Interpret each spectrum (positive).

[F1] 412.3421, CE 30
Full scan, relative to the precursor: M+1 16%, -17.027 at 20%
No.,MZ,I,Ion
1,156.102,999,C8H14NO2+
2,135.952,243,
3,88.112,281,C5H14N+
4,57.888,223,
Interpretation: The ion is C24H46NO4+. Retention 6.9 min.

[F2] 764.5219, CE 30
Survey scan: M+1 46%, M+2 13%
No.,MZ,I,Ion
1,184.073,999,C5H15NO4P+
2,86.096,31,
Interpretation: Ion formula probably C43H75NO8P+. Retention 7.1 min.

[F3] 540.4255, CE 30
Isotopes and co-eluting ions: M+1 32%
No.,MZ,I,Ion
1,540.425,413,precursor
2,366.337,42,C23H44NO2+ (loss of C8H14O4)
3,341.324,57,
4,340.321,999,C21H42NO2+
5,300.289,32,
6,283.263,143,C18H35O2+
7,123.117,250,C9H15+
8,102.091,46,C5H12NO+
9,81.070,27,
10,60.048,22,
Interpretation: The ion is C31H58NO6+. Class: Fatty Acyls. Retention 6.8 min.

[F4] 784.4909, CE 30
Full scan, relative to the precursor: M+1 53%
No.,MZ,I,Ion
1,644.480,127,C39H67NO4P+ (loss of C6H4O4)
2,643.471,999,C43H63O4+ (loss of C2H8NO4P)
3,359.258,652,C23H35O3+
4,328.263,195,C22H34NO+
5,201.163,232,C15H21+
6,184.073,454,C5H15NO4P+
7,159.117,237,C12H15+
8,147.117,134,C11H15+
9,145.101,293,C11H13+
10,135.117,119,C10H15+
11,133.101,235,C10H13+
12,131.085,362,C10H11+
13,129.070,115,C10H9+
14,121.101,180,C9H13+
15,119.085,357,C9H11+
16,117.070,351,C9H9+
17,109.101,123,C8H13+
18,107.085,225,C8H11+
19,105.070,271,C8H9+
20,95.085,328,C7H11+
21,93.070,366,C7H9+
22,91.054,376,C7H7+
Interpretation: The ion is C45H71NO8P+. Retention 7.0 min.

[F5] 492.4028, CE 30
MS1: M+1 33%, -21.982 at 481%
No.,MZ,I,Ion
1,492.404,685,precursor
2,482.455,53,
3,270.243,999,C16H32NO2+
4,185.826,40,
5,102.127,66,C6H16N+
6,88.112,98,C5H14N+
7,87.084,43,
Interpretation: Likely formula C28H55NO4 ([M+Na]+, ion C28H55NNaO4+). This ion alone may not settle the call. Retention 6.7 min.

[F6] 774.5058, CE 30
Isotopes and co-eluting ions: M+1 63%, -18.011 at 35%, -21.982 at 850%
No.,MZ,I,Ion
1,774.502,81,precursor
2,746.148,37,
3,715.428,191,C39H65NaO8P+ (loss of C3H9N)
4,645.496,88,C38H71NaO4P+ (loss of C4H3NO4)
5,591.439,492,
6,569.460,94,
7,518.625,39,
8,361.272,52,C21H38NaO3+
9,230.067,38,
10,184.073,999,
11,159.116,53,C12H15+
12,146.982,451,C2H5NaO4P+
13,133.102,48,
14,121.101,46,C9H13+
15,107.086,40,C8H11+
16,95.085,86,C7H11+
17,93.070,70,C7H9+
18,91.054,58,C7H7+
19,86.096,110,C5H12N+
Interpretation: The ion is C42H74NNaO8P+. Class: Glycerophospholipids. Retention 6.9 min.

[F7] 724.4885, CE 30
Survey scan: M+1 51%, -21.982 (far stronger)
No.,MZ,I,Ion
1,541.425,785,C35H57O4+ (loss of C3H15NNaO4P)
2,519.442,392,C36H57NO+•
3,415.128,301,
4,376.697,351,
5,184.073,401,
6,146.982,999,C2H5NaO4P+
7,86.096,329,C5H12N+
Interpretation: [M+Na]+ of PC 30:2, C38H72NO8P. Retention 7.1 min.

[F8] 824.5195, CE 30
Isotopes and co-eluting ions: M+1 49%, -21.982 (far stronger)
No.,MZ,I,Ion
1,824.520,107,precursor
2,766.446,23,
3,765.447,199,C43H67NaO8P+ (loss of C3H9N)
4,642.457,99,
5,641.453,999,
6,619.473,79,C41H63O4+
7,487.220,28,
8,463.221,22,
9,335.259,28,
10,184.073,327,
11,146.982,542,C2H5NaO4P+
12,93.070,29,
Interpretation: Likely formula C46H76NO8P ([M+Na]+, ion C46H76NNaO8P+). Class: Glycerophospholipids. Retention 6.9 min.

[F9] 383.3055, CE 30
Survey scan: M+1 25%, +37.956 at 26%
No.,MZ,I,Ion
1,303.060,84,
2,247.242,120,C18H31+ (loss of C7H8N2O)
3,133.076,999,C8H9N2+
4,100.112,168,C6H14N+
5,71.086,111,C5H11+
Interpretation: Ion formula probably C25H39N2O+. Retention 6.9 min.

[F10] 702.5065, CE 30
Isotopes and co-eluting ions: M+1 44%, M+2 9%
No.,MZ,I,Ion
1,184.073,999,C5H15NO4P+
2,86.096,25,
Interpretation: Likely formula C38H72NO8P ([M+H]+, ion C38H73NO8P+). Retention 7.1 min.

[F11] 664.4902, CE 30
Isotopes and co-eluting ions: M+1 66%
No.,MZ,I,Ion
1,496.269,98,
2,451.718,47,
3,352.684,48,
4,184.073,999,C5H15NO4P+
5,167.836,48,
6,88.112,57,C5H14N+
Interpretation: PC 27:0, C35H70NO8P, [M+H]+; phosphatidylcholine by its class-specific fragments. Retention 7.1 min.

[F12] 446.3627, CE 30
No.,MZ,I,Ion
1,446.365,317,precursor
2,386.341,999,C26H44NO+ (loss of C2H4O2)
3,88.112,195,C5H14N+
4,54.969,74,
Interpretation: The ion is C28H48NO3+. Retention 6.9 min.

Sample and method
Organism or sample type: Caenorhabditis elegans
Acquired on: Thermo Orbitrap ID-X Tribrid
Sample: method: positive mode lipidomics, C18; material: whole worms (day 1 adults); time: day 1 adult; genotype: osm-8(dr170) ptr-23(dr180) double mutant; medium: NGM plates with OP50, 51 mM NaCl; chromatography: Reversed phase; Thermo Accucore Vanquish C18+ UHPLC (100 x 2.1mm, 1.5um)
Data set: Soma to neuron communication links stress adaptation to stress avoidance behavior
